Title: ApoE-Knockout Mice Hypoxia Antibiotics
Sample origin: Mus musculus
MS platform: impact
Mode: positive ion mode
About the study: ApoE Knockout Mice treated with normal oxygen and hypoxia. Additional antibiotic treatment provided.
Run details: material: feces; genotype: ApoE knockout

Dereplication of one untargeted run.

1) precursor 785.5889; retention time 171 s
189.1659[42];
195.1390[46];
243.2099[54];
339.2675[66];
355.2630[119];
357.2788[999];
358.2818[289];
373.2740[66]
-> Ion formula C48H81O8+; adduct and structure open. Class: Steroids and steroid derivatives. (p = 1.00).
Structure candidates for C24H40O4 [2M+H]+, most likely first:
Deoxycholic acid, CC(CCC(=O)O)C1CCC2C3CCC4CC(O)CCC4(C)C3CC(O)C12C, p=0.30
ChenoDeoxyCholic acid, CC(CCC(=O)O)C1CCC2C3C(O)CC4CC(O)CCC4(C)C3CCC12C, p=0.13
Hyodeoxycholic acid, CC(CCC(=O)O)C1CCC2C3CC(O)C4CC(O)CCC4(C)C3CCC12C, p=0.05
CC(CCC(=O)O)C1CCC2C3CCC4CC(O)CCC4(C)C3C(O)CC12C, p=0.04
1beta,3alpha-Dihydroxy-5beta-cholan-24-oic Acid, CC(CCC(=O)O)C1CCC2C3CCC4CC(O)CC(O)C4(C)C3CCC12C, p=0.03
other, p=0.45

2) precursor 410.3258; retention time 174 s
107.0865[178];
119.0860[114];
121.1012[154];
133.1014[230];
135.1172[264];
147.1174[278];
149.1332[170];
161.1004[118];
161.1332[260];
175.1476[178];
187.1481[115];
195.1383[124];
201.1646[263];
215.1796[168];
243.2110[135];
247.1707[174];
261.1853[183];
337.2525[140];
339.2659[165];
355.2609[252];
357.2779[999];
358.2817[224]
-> Level 3: C24H40O4 | [M+NH4]+ | Deoxycholic acid or isomer | CC(CCC(=O)O)C1CCC2C3CCC4CC(O)CCC4(C)C3CC(O)C12C Alternative with the same formula: ChenoDeoxyCholic acid (CC(CCC(=O)O)C1CCC2C3C(O)CC4CC(O)CCC4(C)C3CCC12C).

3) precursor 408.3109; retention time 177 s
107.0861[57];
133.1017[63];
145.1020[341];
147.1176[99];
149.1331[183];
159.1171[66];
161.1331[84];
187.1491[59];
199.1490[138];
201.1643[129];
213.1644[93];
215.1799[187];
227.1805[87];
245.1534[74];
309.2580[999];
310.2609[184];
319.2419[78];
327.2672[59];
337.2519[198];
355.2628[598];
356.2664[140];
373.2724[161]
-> Formula C24H38O4, ion [M+NH4]+. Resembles 12-Ketolithocholic acid (CC(CCC(=O)O)C1CCC2C3CCC4CC(O)CCC4(C)C3CC(=O)C12C) but not peak for peak; possibly an isomer.

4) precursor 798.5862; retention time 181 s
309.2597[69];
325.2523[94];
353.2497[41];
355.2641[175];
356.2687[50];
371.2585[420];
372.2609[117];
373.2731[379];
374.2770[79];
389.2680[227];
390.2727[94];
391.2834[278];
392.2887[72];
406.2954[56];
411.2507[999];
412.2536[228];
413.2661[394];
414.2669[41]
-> Ion formula C48H80NO8+; adduct and structure open. Another ion of the same compound would help confirm this. (p = 0.95)

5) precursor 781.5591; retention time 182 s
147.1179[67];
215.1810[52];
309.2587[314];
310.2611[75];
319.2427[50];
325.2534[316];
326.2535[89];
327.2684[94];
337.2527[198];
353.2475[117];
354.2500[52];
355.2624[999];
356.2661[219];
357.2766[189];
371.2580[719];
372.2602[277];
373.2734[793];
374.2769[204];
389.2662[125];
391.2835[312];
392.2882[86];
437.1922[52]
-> Ion formula C48H77O8+; adduct and structure open. (p = 0.95)

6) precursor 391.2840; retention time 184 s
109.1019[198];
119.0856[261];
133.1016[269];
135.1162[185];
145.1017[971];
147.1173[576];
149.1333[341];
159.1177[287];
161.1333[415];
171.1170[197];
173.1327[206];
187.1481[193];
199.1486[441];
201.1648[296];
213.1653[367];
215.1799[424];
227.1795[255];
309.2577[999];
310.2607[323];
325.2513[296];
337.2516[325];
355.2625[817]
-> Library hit: 12-Ketolithocholic acid; C24H38O4; [M+H]+; CC(CCC(=O)O)C1CCC2C3CCC4CC(O)CCC4(C)C3CC(=O)C12C. Co-elutes with 4, which gives this ion as a fragment: possibly formed in the source.

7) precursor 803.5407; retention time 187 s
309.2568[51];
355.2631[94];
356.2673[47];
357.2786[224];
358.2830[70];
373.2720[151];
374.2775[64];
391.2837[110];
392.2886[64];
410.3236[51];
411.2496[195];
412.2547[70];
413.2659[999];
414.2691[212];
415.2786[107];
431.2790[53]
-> Ion formula C48H76NaO8+; adduct and structure open. (p = 1.00)

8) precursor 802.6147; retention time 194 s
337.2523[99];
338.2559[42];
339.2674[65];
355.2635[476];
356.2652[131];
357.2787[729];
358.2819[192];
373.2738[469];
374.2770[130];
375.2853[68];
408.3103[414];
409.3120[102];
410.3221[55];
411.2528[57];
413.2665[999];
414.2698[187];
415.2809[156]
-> Ion formula C48H84NO8+; adduct and structure open. Another ion of the same compound would help confirm this. (p = 0.95)
